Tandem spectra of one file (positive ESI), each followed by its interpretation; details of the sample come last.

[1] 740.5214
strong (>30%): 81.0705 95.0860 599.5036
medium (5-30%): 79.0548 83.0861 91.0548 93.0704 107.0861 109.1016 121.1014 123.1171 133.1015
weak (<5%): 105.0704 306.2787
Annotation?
phosphatidylethanolamine; PE 36:4; C41H74NO8P; [M+H]+. Only the total of carbons and double bonds is known. RT = 15.5 min.
Peak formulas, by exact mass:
79.0548: C6H7+
81.0705: C6H9+
83.0861: C6H11+
91.0548: C7H7+
93.0704: C7H9+
95.0860: C7H11+
105.0704: C8H9+
107.0861: C8H11+
109.1016: C8H13+
121.1014: C9H13+
123.1171: C9H15+
133.1015: C10H13+
599.5036: C39H67O4+

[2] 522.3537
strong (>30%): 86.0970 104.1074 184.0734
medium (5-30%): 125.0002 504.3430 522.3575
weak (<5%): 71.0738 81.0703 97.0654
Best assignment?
LPC 18:1, C26H52NO7P, [M+H]+; lysophosphatidylcholine by its class-specific fragments. The chain is known only by its carbons and double bonds. RT = 13.7 min.
Peak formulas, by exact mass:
86.0970: C5H12N+
104.1074: C5H14NO+
125.0002: C2H6O4P+
184.0734: C5H15NO4P+
522.3575: precursor

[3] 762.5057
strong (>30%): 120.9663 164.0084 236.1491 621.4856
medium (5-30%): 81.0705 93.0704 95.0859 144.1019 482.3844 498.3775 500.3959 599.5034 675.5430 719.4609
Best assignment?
Ion formula C41H74NNaO8P+; adduct and structure open. Class: Glycerophospholipids. Estimated probability 0.93. RT = 13.8 min.
Peak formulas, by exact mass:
81.0705: C6H9+
93.0704: C7H9+
95.0859: C7H11+
144.1019: C7H14NO2+
164.0084: C2H8NNaO4P+
236.1491: C10H22NO5+
599.5034: C37H68NaO4+
621.4856: C39H66NaO4+

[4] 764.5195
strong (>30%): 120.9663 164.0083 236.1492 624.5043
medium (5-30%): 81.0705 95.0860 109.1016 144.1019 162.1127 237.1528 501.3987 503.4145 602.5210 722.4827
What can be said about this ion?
[M+Na]+ of PE 36:3, C41H76NO8P. Estimated probability 0.93. RT = 13.7 min.
Peak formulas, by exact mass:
81.0705: C6H9+
95.0860: C7H11+
109.1016: C8H13+
144.1019: C7H14NO2+
162.1127: C7H16NO3+
164.0083: C2H8NNaO4P+
236.1492: C10H22NO5+

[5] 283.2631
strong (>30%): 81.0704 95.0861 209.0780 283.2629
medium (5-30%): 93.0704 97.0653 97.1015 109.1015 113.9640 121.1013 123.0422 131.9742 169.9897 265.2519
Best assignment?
Ion formula C18H35O2+; adduct and structure open. Estimated probability 1.00. RT = 14.1 min.
Peak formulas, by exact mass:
81.0704: C6H9+
93.0704: C7H9+
95.0861: C7H11+
97.0653: C6H9O+
97.1015: C7H13+
109.1015: C8H13+
121.1013: C9H13+
283.2629: precursor

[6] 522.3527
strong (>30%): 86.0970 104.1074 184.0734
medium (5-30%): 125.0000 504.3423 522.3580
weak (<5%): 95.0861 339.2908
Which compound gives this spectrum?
Ion formula C26H53NO7P+; adduct and structure open. Class: Glycerophospholipids. Estimated probability 1.00. RT = 13.7 min.
Peak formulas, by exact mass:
86.0970: C5H12N+
104.1074: C5H14NO+
125.0000: C2H6O4P+
184.0734: C5H15NO4P+
522.3580: precursor

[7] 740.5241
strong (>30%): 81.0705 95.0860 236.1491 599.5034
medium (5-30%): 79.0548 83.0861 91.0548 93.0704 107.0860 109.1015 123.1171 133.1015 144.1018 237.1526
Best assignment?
Fragments are those of a phosphatidylethanolamine. Mass fits PE 36:4, C41H74NO8P, as [M+H]+. RT = 14.1 min.
Peak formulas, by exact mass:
79.0548: C6H7+
81.0705: C6H9+
83.0861: C6H11+
91.0548: C7H7+
93.0704: C7H9+
95.0860: C7H11+
107.0860: C8H11+
109.1015: C8H13+
123.1171: C9H15+
133.1015: C10H13+
144.1018: C7H14NO2+
236.1491: C10H22NO5+
237.1526: C17H19N+•

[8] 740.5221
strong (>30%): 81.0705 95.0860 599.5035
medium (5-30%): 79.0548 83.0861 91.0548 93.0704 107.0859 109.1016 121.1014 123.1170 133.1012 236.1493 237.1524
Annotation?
phosphatidylethanolamine; PE 36:4; C41H74NO8P; [M+H]+. Sum composition; the individual chains are not resolved. RT = 13.9 min.
Peak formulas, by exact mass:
79.0548: C6H7+
81.0705: C6H9+
83.0861: C6H11+
91.0548: C7H7+
93.0704: C7H9+
95.0860: C7H11+
107.0859: C8H11+
109.1016: C8H13+
121.1014: C9H13+
123.1170: C9H15+
133.1012: C10H13+
236.1493: C10H22NO5+
599.5035: C39H67O4+

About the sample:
Study organism: Streptomyces
MS platform: Q Exactive
Study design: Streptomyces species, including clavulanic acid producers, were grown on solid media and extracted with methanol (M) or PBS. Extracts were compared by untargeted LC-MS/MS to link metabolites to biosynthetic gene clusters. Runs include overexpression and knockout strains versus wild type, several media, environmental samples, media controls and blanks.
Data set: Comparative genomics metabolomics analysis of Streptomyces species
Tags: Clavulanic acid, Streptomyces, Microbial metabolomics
